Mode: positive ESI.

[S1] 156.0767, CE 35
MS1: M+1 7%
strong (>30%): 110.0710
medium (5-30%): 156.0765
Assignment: histidine, NC(Cc1c[nH]cn1)C(=O)O; C6H9N3O2, [M+H]+. No standard was run. tR 23.8 min.
Annotated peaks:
m/z 110.0710 C5H8N3+ histidine immonium
m/z 156.0765 C6H10N3O2+ (precursor)
Ranked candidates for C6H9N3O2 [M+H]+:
histidine, NC(Cc1c[nH]cn1)C(=O)O, p=0.92
not listed, p=0.08

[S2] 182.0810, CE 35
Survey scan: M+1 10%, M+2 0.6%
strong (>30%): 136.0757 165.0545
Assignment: Ion C9H12NO3+, likely [M+H]+ of C9H11NO3; structure open. tR 11.8 min.
Annotated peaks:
m/z 136.0757 C8H10NO+
m/z 165.0545 C9H9O3+
Ranked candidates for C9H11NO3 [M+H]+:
Tyrosine, NC(Cc1ccc(O)cc1)C(=O)O, p=0.34
not listed, p=0.66

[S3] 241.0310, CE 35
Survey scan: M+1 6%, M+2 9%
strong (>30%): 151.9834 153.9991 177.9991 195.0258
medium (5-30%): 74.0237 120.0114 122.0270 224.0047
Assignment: Putatively Cystine (C6H12N2O4S2, [M+H]+): C(=O)(O)C(N)CSSCC(N)C(=O)O. tR 23.6 min.
Annotated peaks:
m/z 74.0237 C2H4NO2+
m/z 120.0114 C3H6NO2S+
m/z 122.0270 C3H8NO2S+
m/z 151.9834 C3H6NO2S2+
m/z 153.9991 C3H8NO2S2+
m/z 177.9991 C5H8NO2S2+
m/z 195.0258 C5H11N2O2S2+
m/z 224.0047 C6H10NO4S2+

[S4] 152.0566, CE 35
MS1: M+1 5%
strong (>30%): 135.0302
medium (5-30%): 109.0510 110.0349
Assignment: Ion formula C5H6N5O+; adduct and structure open. tR 11.9 min.
Annotated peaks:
m/z 109.0510 C4H5N4+
m/z 110.0349 C4H4N3O+
m/z 135.0302 C5H3N4O+

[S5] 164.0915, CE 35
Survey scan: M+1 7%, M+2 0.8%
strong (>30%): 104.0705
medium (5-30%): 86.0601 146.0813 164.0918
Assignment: Ion C6H14NO4+, likely [M+H]+ of C6H13NO4; structure open. tR 13.4 min.
Annotated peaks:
m/z 86.0601 C4H8NO+
m/z 104.0705 C4H10NO2+
m/z 146.0813 C6H12NO3+
m/z 164.0918 C6H14NO4+ (precursor)
Ranked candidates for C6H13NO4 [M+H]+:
3-(2,3-dihydroxypropylamino)propanoic acid, O=C(O)CCNCC(O)CO, p=0.15
[bis(2-hydroxyethyl)amino] acetate, CC(=O)ON(CCO)CCO, p=0.08
not listed, p=0.77

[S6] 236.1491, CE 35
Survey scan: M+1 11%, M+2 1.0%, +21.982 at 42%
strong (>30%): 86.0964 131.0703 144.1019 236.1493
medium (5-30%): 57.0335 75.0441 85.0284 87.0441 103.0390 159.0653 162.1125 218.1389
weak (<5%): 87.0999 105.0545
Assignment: Best ion formula, uncertain: C10H22NO5+. tR 14.1 min.
Annotated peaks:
m/z 57.0335 C3H5O+
m/z 75.0441 C3H7O2+
m/z 85.0284 C4H5O2+
m/z 86.0964 C5H12N+
m/z 87.0441 C4H7O2+
m/z 103.0390 C4H7O3+
m/z 105.0545 C4H9O3+
m/z 131.0703 C6H11O3+
m/z 144.1019 C7H14NO2+
m/z 159.0653 C7H11O4+
m/z 162.1125 C7H16NO3+
m/z 218.1389 C10H20NO4+
m/z 236.1493 C10H22NO5+ (precursor)
Ranked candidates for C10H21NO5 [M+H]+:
C[N+](C)(C)C(CCOCC(O)CO)C(=O)[O-], p=0.24
not listed, p=0.76

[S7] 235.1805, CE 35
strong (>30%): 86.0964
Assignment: Ion C14H23N2O+, likely [M+H]+ of C14H22N2O; structure open. tR 13.1 min.
Annotated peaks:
m/z 86.0964 C5H12N+

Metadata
Organism listed for the study: Chlamydomonas reinhardtii
Instrument: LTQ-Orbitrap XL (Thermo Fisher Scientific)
Run details: strain: C-9; organism: Chlamydomonas reinhardtii
Title: Chlamydomonas reinhardtii metabolite analysis
Accession: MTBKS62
